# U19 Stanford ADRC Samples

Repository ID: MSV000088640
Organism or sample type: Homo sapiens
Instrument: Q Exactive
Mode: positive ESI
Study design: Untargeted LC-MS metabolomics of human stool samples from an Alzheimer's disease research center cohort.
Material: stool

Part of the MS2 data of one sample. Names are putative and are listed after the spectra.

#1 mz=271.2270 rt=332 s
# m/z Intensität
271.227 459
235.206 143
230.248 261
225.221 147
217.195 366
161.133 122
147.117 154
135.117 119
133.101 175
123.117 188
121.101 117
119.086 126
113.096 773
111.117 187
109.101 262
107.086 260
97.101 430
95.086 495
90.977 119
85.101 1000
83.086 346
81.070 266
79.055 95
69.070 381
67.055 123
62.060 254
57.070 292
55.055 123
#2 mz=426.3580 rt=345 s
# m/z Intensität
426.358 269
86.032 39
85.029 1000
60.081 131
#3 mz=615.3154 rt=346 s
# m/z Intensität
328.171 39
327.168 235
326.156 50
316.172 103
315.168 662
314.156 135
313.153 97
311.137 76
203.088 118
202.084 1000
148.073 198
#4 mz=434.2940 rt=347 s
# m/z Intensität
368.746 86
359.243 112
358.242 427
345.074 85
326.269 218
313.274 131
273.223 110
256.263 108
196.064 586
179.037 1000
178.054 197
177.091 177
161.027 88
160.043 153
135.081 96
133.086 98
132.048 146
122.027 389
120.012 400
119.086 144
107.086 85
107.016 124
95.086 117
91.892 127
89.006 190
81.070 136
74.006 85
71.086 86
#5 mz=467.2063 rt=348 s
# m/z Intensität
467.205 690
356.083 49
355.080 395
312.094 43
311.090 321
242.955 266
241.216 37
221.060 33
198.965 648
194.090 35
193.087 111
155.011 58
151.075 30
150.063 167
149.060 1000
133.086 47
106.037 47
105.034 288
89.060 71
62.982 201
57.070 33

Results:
1 (271.2270): C16H31O3+; most likely C16H30O3 as [M+H]+. No structure assigned.
Fragment ions: 55.055 C4H7+; 57.070 C4H9+; 67.055 C5H7+; 69.070 C5H9+; 79.055 C6H7+ (C10H24O3 lost); 81.070 C6H9+ (C10H22O3 lost); 83.086 C6H11+ (C10H20O3 lost); 85.101 C6H13+ (C10H18O3 lost); 95.086 C7H11+ (C9H20O3 lost); 97.101 C7H13+ (C9H18O3 lost); 107.086 C8H11+ (C8H20O3 lost); 109.101 C8H13+ (C8H18O3 lost); 111.117 C8H15+ (C8H16O3 lost); 113.096 C7H13O+ (C9H18O2 lost); 119.086 C9H11+ (C7H20O3 lost); 121.101 C9H13+ (C7H18O3 lost); 123.117 C9H15+ (C7H16O3 lost); 133.101 C10H13+ (C6H18O3 lost); 135.117 C10H15+ (C6H16O3 lost); 147.117 C11H15+ (C5H16O3 lost); 217.195 C16H25+ (3 H2O lost); 225.221 C15H29O+ (CH2O2 lost); 235.206 C16H27O+ (2 H2O lost); 271.227 precursor
Ranked candidates for C16H30O3 [M+H]+: 0.30 10-keto palmitic acid, CCCCCCC(=O)CCCCCCCCC(=O)O; 0.70 none of these
2 (426.3580): The ion is C25H48NO4+. Likely class: Fatty Acyls.
Fragment ions: 60.081 C3H10N+; 85.029 C4H5O2+; 426.358 precursor
3 (615.3154): C33H44N4NaO6+; most likely C33H44N4O6 as [M+Na]+. No structure assigned.
Fragment ions: 148.073 C7H11NNaO+; 202.084 C10H13NNaO2+; 313.153 C16H22N2NaO3+; 315.168 C16H24N2NaO3+; 327.168 C17H24N2NaO3+
Ranked candidates for C33H44N4O6 [M+Na]+: 0.14 C=CC1=C(C)C(Cc2[nH]c(CC3=C(CCC(=O)O)C(C)C(=CC4NC(=O)C(C)C4CC)N3)c(CCC(=O)O)c2C)NC1=O; 0.86 none of these
4 (434.2940): C22H44NO5S+; most likely C22H43NO5S as [M+H]+. No structure assigned.
Fragment ions: 71.086 C5H11+; 74.006 C2H4NS+; 81.070 C6H9+; 89.006 C3H5OS+; 95.086 C7H11+; 107.016 C3H7O2S+; 107.086 C8H11+; 119.086 C9H11+; 120.012 C3H6NO2S+; 122.027 C3H8NO2S+; 132.048 C5H10NOS+; 135.081 C9H11O+; 160.043 C6H10NO2S+; 161.027 C6H9O3S+; 177.091 C11H13O2+; 178.054 C6H12NO3S+; 179.037 C6H11O4S+; 196.064 C6H14NO4S+; 256.263 C16H34NO+ (C6H10O4S lost); 273.223 C19H29O+ (C3H15NO4S lost); 313.274 C19H37O3+ (C3H7NO2S lost); 326.269 C19H36NO3+ (C3H8O2S lost); 358.242 C19H36NO3S+ (C3H8O2 lost)
Ranked candidates for C22H43NO5S [M+H]+: 0.50 CCCCCCCCCCCCCCCC(=O)NC(CSCC(O)CO)C(=O)O; 0.09 CCCCCCCCCCCCCCCC(=O)NC(CSC(CO)CO)C(=O)O; 0.41 none of these
5 (467.2063): Not annotated.
